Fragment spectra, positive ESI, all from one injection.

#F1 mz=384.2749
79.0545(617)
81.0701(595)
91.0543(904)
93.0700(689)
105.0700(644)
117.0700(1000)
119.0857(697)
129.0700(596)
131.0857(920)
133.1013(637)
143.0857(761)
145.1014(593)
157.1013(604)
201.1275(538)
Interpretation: The ion is C21H38NO5+. Observed at 8.7 min.
Peak assignments: 79.0545 C6H7+; 81.0701 C6H9+; 91.0543 C7H7+; 93.0700 C7H9+; 105.0700 C8H9+; 117.0700 C9H9+; 119.0857 C9H11+; 129.0700 C10H9+; 131.0857 C10H11+; 133.1013 C10H13+; 143.0857 C11H11+; 145.1014 C11H13+; 157.1013 C12H13+; 201.1275 C14H17O+

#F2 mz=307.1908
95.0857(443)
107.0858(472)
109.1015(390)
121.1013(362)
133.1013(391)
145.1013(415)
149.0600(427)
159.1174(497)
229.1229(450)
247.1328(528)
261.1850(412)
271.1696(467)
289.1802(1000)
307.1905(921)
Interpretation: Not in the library, but it fragments like parthenolide (C=C1C(=O)OC2C1CCC(C)=CCCC1(C)OC21) offset by +58.0419 = +C3H6O. Formula C18H26O4, [M+H]+. The scaffold is a hypothesis. Observed at 8.9 min.
Peak assignments: 95.0857 C7H11+; 107.0858 C8H11+; 109.1015 C8H13+; 121.1013 C9H13+; 133.1013 C10H13+; 145.1013 C11H13+; 159.1174 C12H15+; 229.1229 C15H17O2+ (C3H10O2 lost); 247.1328 C15H19O3+ (C3H8O lost); 261.1850 C17H25O2+ (CH2O2 lost); 271.1696 C18H23O2+ (2 H2O lost); 289.1802 C18H25O3+ (H2O lost); 307.1905 precursor

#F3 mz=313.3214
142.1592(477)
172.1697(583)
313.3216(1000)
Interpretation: Ion C19H41N2O+, likely [M+H]+ of C19H40N2O; structure open. Observed at 9.1 min.
Peak assignments: 142.1592 C9H20N+; 172.1697 C10H22NO+; 313.3216 precursor
Structure candidates for C19H40N2O [M+H]+, most likely first: 0.10 CCCCCCCCNCCC(=O)NCCCCCCCC (in silico); 0.90 not listed

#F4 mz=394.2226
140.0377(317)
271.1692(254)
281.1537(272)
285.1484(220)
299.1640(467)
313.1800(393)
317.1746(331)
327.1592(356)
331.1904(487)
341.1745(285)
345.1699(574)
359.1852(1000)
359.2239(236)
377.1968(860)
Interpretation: Ion C21H32NO6+, likely [M+NH4]+ of C21H28O6; structure open. Observed at 8.7 min.
Peak assignments: 271.1692 C18H23O2+; 281.1537 C19H21O2+; 285.1484 C18H21O3+; 299.1640 C19H23O3+ (C2H9NO3 lost); 313.1800 C20H25O3+ (CH7NO3 lost); 317.1746 C19H25O4+ (C2H7NO2 lost); 327.1592 C20H23O4+ (CH9NO2 lost); 331.1904 C20H27O4+ (CH5NO2 lost); 341.1745 C21H25O4+ (2 H2O + NH3 lost); 345.1699 C20H25O5+ (CH7NO lost); 359.1852 C21H27O5+ (H2O + NH3 lost); 377.1968 C21H29O6+ (NH3 lost)

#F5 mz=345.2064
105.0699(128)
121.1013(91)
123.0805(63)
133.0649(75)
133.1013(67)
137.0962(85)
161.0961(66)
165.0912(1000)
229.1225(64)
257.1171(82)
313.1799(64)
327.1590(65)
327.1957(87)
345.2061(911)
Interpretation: The ion is C21H29O4+. Observed at 8.5 min.
Peak assignments: 105.0699 C8H9+; 121.1013 C9H13+; 123.0805 C8H11O+; 133.0649 C9H9O+; 133.1013 C10H13+; 137.0962 C9H13O+; 161.0961 C11H13O+; 165.0912 C10H13O2+; 229.1225 C15H17O2+; 257.1171 C16H17O3+ (C5H12O lost); 313.1799 C20H25O3+ (CH4O lost); 327.1957 C21H27O3+ (H2O lost); 345.2061 precursor

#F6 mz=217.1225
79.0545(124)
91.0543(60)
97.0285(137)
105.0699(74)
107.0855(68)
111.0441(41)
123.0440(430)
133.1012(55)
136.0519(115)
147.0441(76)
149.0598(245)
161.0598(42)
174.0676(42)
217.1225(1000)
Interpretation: The ion is C14H17O2+. Observed at 9.4 min.
Peak assignments: 79.0545 C6H7+; 91.0543 C7H7+; 97.0285 C5H5O2+; 105.0699 C8H9+; 107.0855 C8H11+; 111.0441 C6H7O2+; 123.0440 C7H7O2+ (C7H10 lost); 133.1012 C10H13+ (C4H4O2 lost); 136.0519 C8H8O2+•; 147.0441 C9H7O2+ (C5H10 lost); 149.0598 C9H9O2+ (C5H8 lost); 161.0598 C10H9O2+ (C4H8 lost); 217.1225 precursor

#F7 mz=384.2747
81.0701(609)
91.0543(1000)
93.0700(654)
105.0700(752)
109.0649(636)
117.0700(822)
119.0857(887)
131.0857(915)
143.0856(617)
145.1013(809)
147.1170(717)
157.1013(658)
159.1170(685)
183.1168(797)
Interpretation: The ion is C21H38NO5+. Observed at 8.5 min.
Peak assignments: 81.0701 C6H9+; 91.0543 C7H7+; 93.0700 C7H9+; 105.0700 C8H9+; 109.0649 C7H9O+; 117.0700 C9H9+; 119.0857 C9H11+; 131.0857 C10H11+; 143.0856 C11H11+; 145.1013 C11H13+; 147.1170 C11H15+; 157.1013 C12H13+; 159.1170 C12H15+; 183.1168 C14H15+

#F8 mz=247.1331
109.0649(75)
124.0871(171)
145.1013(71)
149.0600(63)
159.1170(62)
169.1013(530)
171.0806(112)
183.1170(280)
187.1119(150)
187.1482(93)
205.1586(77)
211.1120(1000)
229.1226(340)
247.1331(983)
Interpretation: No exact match. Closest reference: 14-Hydroxy-Parthenolide, C=C1C(=O)OC2C1CCC(CO)=CCCC1(C)OC21 ([M+H]+ 265.1434), shifted by -18.0106 (-H2O). Ion formula C15H19O3+. The link is tentative. Observed at 8.5 min.
Peak assignments: 145.1013 C11H13+; 149.0600 C9H9O2+ (C6H10O lost); 159.1170 C12H15+ (C3H4O3 lost); 169.1013 C13H13+ (C2H6O3 lost); 171.0806 C12H11O+ (C3H8O2 lost); 183.1170 C14H15+ (CH2O2 + H2O lost); 187.1119 C13H15O+ (C2H4O2 lost); 211.1120 C15H15O+ (2 H2O lost); 229.1226 C15H17O2+ (H2O lost); 247.1331 precursor

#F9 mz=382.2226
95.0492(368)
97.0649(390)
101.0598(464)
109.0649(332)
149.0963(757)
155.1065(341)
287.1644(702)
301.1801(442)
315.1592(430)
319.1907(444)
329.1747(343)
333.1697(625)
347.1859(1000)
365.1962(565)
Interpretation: Ion C20H32NO6+, likely [M+NH4]+ of C20H28O6; structure open. Observed at 8.6 min.
Peak assignments: 95.0492 C6H7O+; 97.0649 C6H9O+; 101.0598 C5H9O2+; 109.0649 C7H9O+; 149.0963 C10H13O+; 155.1065 C9H15O2+; 287.1644 C18H23O3+ (C2H9NO3 lost); 301.1801 C19H25O3+ (CH7NO3 lost); 315.1592 C19H23O4+ (CH9NO2 lost); 319.1907 C19H27O4+ (CH5NO2 lost); 329.1747 C20H25O4+ (2 H2O + NH3 lost); 333.1697 C19H25O5+ (CH7NO lost); 347.1859 C20H27O5+ (H2O + NH3 lost); 365.1962 C20H29O6+ (NH3 lost)

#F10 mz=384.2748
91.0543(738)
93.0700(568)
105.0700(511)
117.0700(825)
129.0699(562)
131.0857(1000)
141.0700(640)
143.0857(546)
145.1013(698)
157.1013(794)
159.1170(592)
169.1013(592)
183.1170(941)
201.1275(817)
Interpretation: The ion is C21H38NO5+. Observed at 8.8 min.
Peak assignments: 91.0543 C7H7+; 93.0700 C7H9+; 105.0700 C8H9+; 117.0700 C9H9+; 129.0699 C10H9+; 131.0857 C10H11+; 141.0700 C11H9+; 143.0857 C11H11+; 145.1013 C11H13+; 157.1013 C12H13+; 159.1170 C12H15+; 169.1013 C13H13+; 183.1170 C14H15+; 201.1275 C14H17O+

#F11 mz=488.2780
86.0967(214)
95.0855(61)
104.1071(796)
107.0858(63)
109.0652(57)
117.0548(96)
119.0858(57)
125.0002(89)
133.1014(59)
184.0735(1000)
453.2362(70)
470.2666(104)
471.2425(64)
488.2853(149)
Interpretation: LPC 16:4, C24H42NO7P, [M+H]+; lysophosphatidylcholine by its class-specific fragments. Observed at 8.6 min.
Peak assignments: 86.0967 C5H12N+; 95.0855 C7H11+; 104.1071 C5H14NO+; 107.0858 C8H11+; 109.0652 C7H9O+; 117.0548 C5H9O3+; 119.0858 C9H11+; 125.0002 C2H6O4P+; 133.1014 C10H13+; 184.0735 C5H15NO4P+; 470.2666 C24H41NO6P+ (H2O lost)

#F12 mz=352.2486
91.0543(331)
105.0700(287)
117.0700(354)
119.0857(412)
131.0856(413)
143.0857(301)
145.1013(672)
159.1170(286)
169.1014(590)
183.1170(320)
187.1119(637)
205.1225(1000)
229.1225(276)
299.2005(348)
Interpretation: Ion C20H34NO4+, likely [M+NH4]+ of C20H30O4; structure open. Observed at 9.3 min.
Peak assignments: 91.0543 C7H7+; 105.0700 C8H9+; 117.0700 C9H9+; 119.0857 C9H11+; 131.0856 C10H11+; 143.0857 C11H11+; 145.1013 C11H13+; 159.1170 C12H15+; 169.1014 C13H13+; 183.1170 C14H15+; 187.1119 C13H15O+; 205.1225 C13H17O2+; 299.2005 C20H27O2+ (2 H2O + NH3 lost)

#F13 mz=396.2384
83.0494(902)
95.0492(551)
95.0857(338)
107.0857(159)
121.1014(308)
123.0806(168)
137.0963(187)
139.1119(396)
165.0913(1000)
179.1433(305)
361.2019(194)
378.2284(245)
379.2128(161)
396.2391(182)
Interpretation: The ion is C21H34NO6+. Observed at 8.6 min.
Peak assignments: 83.0494 C5H7O+; 95.0492 C6H7O+; 95.0857 C7H11+; 107.0857 C8H11+; 121.1014 C9H13+; 123.0806 C8H11O+; 137.0963 C9H13O+; 139.1119 C9H15O+; 165.0913 C10H13O2+; 179.1433 C12H19O+; 361.2019 C21H29O5+ (H2O + NH3 lost); 378.2284 C21H32NO5+ (H2O lost); 379.2128 C21H31O6+ (NH3 lost); 396.2391 precursor

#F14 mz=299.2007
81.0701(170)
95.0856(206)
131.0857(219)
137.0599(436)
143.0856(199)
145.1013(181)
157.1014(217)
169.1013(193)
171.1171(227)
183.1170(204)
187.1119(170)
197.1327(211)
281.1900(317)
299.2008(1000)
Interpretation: The ion is C20H27O2+. Observed at 9.4 min.
Peak assignments: 81.0701 C6H9+; 95.0856 C7H11+; 131.0857 C10H11+; 137.0599 C8H9O2+; 143.0856 C11H11+; 145.1013 C11H13+; 157.1014 C12H13+; 169.1013 C13H13+; 171.1171 C13H15+; 183.1170 C14H15+; 187.1119 C13H15O+; 197.1327 C15H17+; 281.1900 C20H25O+ (H2O lost); 299.2008 precursor

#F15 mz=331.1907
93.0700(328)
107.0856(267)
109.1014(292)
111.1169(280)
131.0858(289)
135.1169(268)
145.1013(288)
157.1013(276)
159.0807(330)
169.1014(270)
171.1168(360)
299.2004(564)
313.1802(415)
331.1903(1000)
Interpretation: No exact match. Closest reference: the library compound, CC1(C(=O)O)CCCC2(C)C1CCC13CC(CCC21)C1(CO)OC31 ([M+H-H2O]+ 317.2111), shifted by +13.9793 (+O -H2). Ion formula C20H27O4+. The scaffold is a hypothesis. Observed at 8.9 min.
Peak assignments: 93.0700 C7H9+; 107.0856 C8H11+; 109.1014 C8H13+; 131.0858 C10H11+; 135.1169 C10H15+; 145.1013 C11H13+; 157.1013 C12H13+; 159.0807 C11H11O+; 169.1014 C13H13+; 171.1168 C13H15+; 313.1802 C20H25O3+ (H2O lost); 331.1903 precursor

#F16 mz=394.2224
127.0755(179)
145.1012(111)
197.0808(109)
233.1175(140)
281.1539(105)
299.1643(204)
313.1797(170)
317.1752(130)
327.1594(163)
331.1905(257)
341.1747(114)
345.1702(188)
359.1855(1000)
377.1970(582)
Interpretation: Ion C21H32NO6+, likely [M+NH4]+ of C21H28O6; structure open. Observed at 8.5 min.
Peak assignments: 127.0755 C7H11O2+; 145.1012 C11H13+; 197.0808 C10H13O4+; 233.1175 C14H17O3+; 281.1539 C19H21O2+; 299.1643 C19H23O3+ (C2H9NO3 lost); 313.1797 C20H25O3+ (CH7NO3 lost); 317.1752 C19H25O4+ (C2H7NO2 lost); 327.1594 C20H23O4+ (CH9NO2 lost); 331.1905 C20H27O4+ (CH5NO2 lost); 341.1747 C21H25O4+ (2 H2O + NH3 lost); 345.1702 C20H25O5+ (CH7NO lost); 359.1855 C21H27O5+ (H2O + NH3 lost); 377.1970 C21H29O6+ (NH3 lost)

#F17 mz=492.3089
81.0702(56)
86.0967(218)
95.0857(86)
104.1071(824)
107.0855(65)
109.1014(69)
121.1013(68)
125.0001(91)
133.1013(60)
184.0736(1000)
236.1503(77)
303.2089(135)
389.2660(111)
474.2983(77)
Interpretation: LPC 16:2, C24H46NO7P, [M+H]+; lysophosphatidylcholine by its class-specific fragments. Double-bond position and branching are not determined. Observed at 9.4 min.
Peak assignments: 81.0702 C6H9+; 86.0967 C5H12N+; 95.0857 C7H11+; 104.1071 C5H14NO+; 107.0855 C8H11+; 109.1014 C8H13+; 121.1013 C9H13+; 125.0001 C2H6O4P+; 133.1013 C10H13+; 184.0736 C5H15NO4P+; 303.2089 C16H32O3P+; 474.2983 C24H45NO6P+ (H2O lost)

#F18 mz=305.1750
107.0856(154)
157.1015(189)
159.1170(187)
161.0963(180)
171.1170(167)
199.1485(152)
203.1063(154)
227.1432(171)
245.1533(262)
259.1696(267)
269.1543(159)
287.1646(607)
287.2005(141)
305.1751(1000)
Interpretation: The ion is C18H25O4+. Observed at 8.8 min.
Peak assignments: 107.0856 C8H11+; 157.1015 C12H13+; 159.1170 C12H15+; 161.0963 C11H13O+; 171.1170 C13H15+; 199.1485 C15H19+; 203.1063 C13H15O2+; 227.1432 C16H19O+ (C2H6O3 lost); 245.1533 C16H21O2+ (C2H4O2 lost); 259.1696 C17H23O2+ (CH2O2 lost); 269.1543 C18H21O2+ (2 H2O lost); 287.1646 C18H23O3+ (H2O lost); 305.1751 precursor

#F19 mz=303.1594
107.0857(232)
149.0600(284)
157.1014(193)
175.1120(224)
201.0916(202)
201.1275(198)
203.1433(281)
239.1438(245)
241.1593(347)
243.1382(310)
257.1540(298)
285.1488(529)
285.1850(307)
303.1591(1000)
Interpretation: The ion is C18H23O4+. Observed at 9.1 min.
Peak assignments: 107.0857 C8H11+; 149.0600 C9H9O2+; 157.1014 C12H13+; 175.1120 C12H15O+; 201.0916 C13H13O2+; 201.1275 C14H17O+; 203.1433 C14H19O+; 239.1438 C17H19O+ (CH2O2 + H2O lost); 241.1593 C17H21O+ (CH2O3 lost); 243.1382 C16H19O2+ (C2H4O2 lost); 257.1540 C17H21O2+ (CH2O2 lost); 285.1488 C18H21O3+ (H2O lost); 303.1591 precursor

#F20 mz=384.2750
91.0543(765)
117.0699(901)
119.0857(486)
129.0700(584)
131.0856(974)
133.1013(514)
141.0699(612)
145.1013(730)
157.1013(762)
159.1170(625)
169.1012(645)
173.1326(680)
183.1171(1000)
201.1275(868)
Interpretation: Ion C21H38NO5+, likely [M+NH4]+ of C21H34O5; structure open. Observed at 8.9 min.
Peak assignments: 91.0543 C7H7+; 117.0699 C9H9+; 119.0857 C9H11+; 129.0700 C10H9+; 131.0856 C10H11+; 133.1013 C10H13+; 141.0699 C11H9+; 145.1013 C11H13+; 157.1013 C12H13+; 159.1170 C12H15+; 169.1012 C13H13+; 173.1326 C13H17+; 183.1171 C14H15+; 201.1275 C14H17O+

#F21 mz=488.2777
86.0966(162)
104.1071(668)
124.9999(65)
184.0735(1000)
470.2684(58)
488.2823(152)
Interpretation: [M+H]+ of LPC 16:4, C24H42NO7P (rule-based lipid annotation). Observed at 8.5 min.
Peak assignments: 86.0966 C5H12N+; 104.1071 C5H14NO+; 124.9999 C2H6O4P+; 184.0735 C5H15NO4P+; 470.2684 C24H41NO6P+ (H2O lost); 488.2823 precursor

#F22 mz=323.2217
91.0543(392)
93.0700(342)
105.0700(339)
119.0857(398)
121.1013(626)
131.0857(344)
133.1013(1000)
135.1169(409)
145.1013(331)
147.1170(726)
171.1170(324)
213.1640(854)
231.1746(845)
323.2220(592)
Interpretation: The ion is C19H31O4+. Observed at 9.0 min.
Peak assignments: 91.0543 C7H7+; 93.0700 C7H9+; 105.0700 C8H9+; 119.0857 C9H11+; 121.1013 C9H13+; 131.0857 C10H11+; 133.1013 C10H13+; 135.1169 C10H15+; 145.1013 C11H13+; 147.1170 C11H15+; 171.1170 C13H15+; 213.1640 C16H21+; 231.1746 C16H23O+ (C3H8O3 lost); 323.2220 precursor

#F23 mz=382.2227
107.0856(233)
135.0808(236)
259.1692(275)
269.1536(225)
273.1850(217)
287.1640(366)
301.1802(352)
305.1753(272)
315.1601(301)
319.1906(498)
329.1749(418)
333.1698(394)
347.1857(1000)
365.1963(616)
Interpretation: Ion C20H32NO6+, likely [M+NH4]+ of C20H28O6; structure open. Observed at 8.7 min.
Peak assignments: 107.0856 C8H11+; 135.0808 C9H11O+; 259.1692 C17H23O2+; 269.1536 C18H21O2+; 273.1850 C18H25O2+; 287.1640 C18H23O3+ (C2H9NO3 lost); 301.1802 C19H25O3+ (CH7NO3 lost); 305.1753 C18H25O4+ (C2H7NO2 lost); 315.1601 C19H23O4+ (CH9NO2 lost); 319.1906 C19H27O4+ (CH5NO2 lost); 329.1749 C20H25O4+ (2 H2O + NH3 lost); 333.1698 C19H25O5+ (CH7NO lost); 347.1857 C20H27O5+ (H2O + NH3 lost); 365.1963 C20H29O6+ (NH3 lost)

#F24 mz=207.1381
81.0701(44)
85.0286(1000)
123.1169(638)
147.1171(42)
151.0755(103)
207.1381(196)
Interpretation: The ion is C13H19O2+. Observed at 8.6 min.
Peak assignments: 81.0701 C6H9+; 85.0286 C4H5O2+; 123.1169 C9H15+ (C4H4O2 lost); 147.1171 C11H15+ (C2H4O2 lost); 151.0755 C9H11O2+ (C4H8 lost); 207.1381 precursor

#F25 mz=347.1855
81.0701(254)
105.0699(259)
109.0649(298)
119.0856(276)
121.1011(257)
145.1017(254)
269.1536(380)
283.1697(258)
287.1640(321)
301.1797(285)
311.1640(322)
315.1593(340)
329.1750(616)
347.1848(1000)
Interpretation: The ion is C20H27O5+. Observed at 8.7 min.
Peak assignments: 81.0701 C6H9+; 105.0699 C8H9+; 109.0649 C7H9O+; 119.0856 C9H11+; 121.1011 C9H13+; 145.1017 C11H13+; 269.1536 C18H21O2+ (C2H6O3 lost); 283.1697 C19H23O2+ (CH2O2 + H2O lost); 287.1640 C18H23O3+ (C2H4O2 lost); 301.1797 C19H25O3+ (CH2O2 lost); 311.1640 C20H23O3+ (2 H2O lost); 315.1593 C19H23O4+ (CH4O lost); 329.1750 C20H25O4+ (H2O lost); 347.1848 precursor

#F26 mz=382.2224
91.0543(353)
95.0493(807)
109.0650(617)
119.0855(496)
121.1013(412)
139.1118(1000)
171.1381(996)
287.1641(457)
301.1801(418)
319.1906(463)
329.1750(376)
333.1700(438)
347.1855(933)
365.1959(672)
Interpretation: Ion C20H32NO6+, likely [M+NH4]+ of C20H28O6; structure open. Observed at 8.5 min.
Peak assignments: 91.0543 C7H7+; 95.0493 C6H7O+; 109.0650 C7H9O+; 119.0855 C9H11+; 121.1013 C9H13+; 139.1118 C9H15O+; 171.1381 C10H19O2+; 287.1641 C18H23O3+ (C2H9NO3 lost); 301.1801 C19H25O3+ (CH7NO3 lost); 319.1906 C19H27O4+ (CH5NO2 lost); 329.1750 C20H25O4+ (2 H2O + NH3 lost); 333.1700 C19H25O5+ (CH7NO lost); 347.1855 C20H27O5+ (H2O + NH3 lost); 365.1959 C20H29O6+ (NH3 lost)

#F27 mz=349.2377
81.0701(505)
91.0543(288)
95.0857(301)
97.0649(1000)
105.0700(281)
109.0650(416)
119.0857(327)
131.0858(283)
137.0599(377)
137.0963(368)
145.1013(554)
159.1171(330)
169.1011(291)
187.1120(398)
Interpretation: Ion C21H33O4+, likely [M+H]+ of C21H32O4; structure open. Observed at 8.9 min.
Peak assignments: 81.0701 C6H9+; 91.0543 C7H7+; 95.0857 C7H11+; 97.0649 C6H9O+; 105.0700 C8H9+; 109.0650 C7H9O+; 119.0857 C9H11+; 131.0858 C10H11+; 137.0599 C8H9O2+; 137.0963 C9H13O+; 145.1013 C11H13+; 159.1171 C12H15+; 169.1011 C13H13+; 187.1120 C13H15O+

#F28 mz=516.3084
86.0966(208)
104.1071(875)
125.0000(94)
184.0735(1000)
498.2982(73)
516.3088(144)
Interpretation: Level 3: LPC 18:4 | C26H46NO7P | [M+H]+. The chain is known only by its carbons and double bonds. Observed at 9.3 min.
Peak assignments: 86.0966 C5H12N+; 104.1071 C5H14NO+; 125.0000 C2H6O4P+; 184.0735 C5H15NO4P+; 498.2982 C26H45NO6P+ (H2O lost); 516.3088 precursor

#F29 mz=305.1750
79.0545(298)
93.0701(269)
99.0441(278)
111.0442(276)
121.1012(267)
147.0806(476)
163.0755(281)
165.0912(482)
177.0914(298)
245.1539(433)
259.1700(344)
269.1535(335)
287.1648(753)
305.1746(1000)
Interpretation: The ion is C18H25O4+. Observed at 9.0 min.
Peak assignments: 79.0545 C6H7+; 93.0701 C7H9+; 99.0441 C5H7O2+; 111.0442 C6H7O2+; 121.1012 C9H13+; 147.0806 C10H11O+; 163.0755 C10H11O2+; 165.0912 C10H13O2+; 177.0914 C11H13O2+; 245.1539 C16H21O2+ (C2H4O2 lost); 259.1700 C17H23O2+ (CH2O2 lost); 269.1535 C18H21O2+ (2 H2O lost); 287.1648 C18H23O3+ (H2O lost); 305.1746 precursor

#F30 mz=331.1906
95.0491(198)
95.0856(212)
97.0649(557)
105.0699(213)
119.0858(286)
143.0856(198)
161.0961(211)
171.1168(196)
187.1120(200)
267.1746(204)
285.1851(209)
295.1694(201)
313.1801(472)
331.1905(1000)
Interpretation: The ion is C20H27O4+. Observed at 8.5 min.
Peak assignments: 95.0491 C6H7O+; 95.0856 C7H11+; 97.0649 C6H9O+; 105.0699 C8H9+; 119.0858 C9H11+; 143.0856 C11H11+; 161.0961 C11H13O+; 171.1168 C13H15+; 187.1120 C13H15O+; 267.1746 C19H23O+ (CH2O2 + H2O lost); 285.1851 C19H25O2+ (CH2O2 lost); 295.1694 C20H23O2+ (2 H2O lost); 313.1801 C20H25O3+ (H2O lost); 331.1905 precursor

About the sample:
Source given for the study: Ocean Environmental Samples
Acquired on: Q Exactive
Study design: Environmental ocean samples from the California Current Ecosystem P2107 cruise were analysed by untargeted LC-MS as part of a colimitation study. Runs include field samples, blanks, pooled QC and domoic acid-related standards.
Method: Q Exactive
Dataset: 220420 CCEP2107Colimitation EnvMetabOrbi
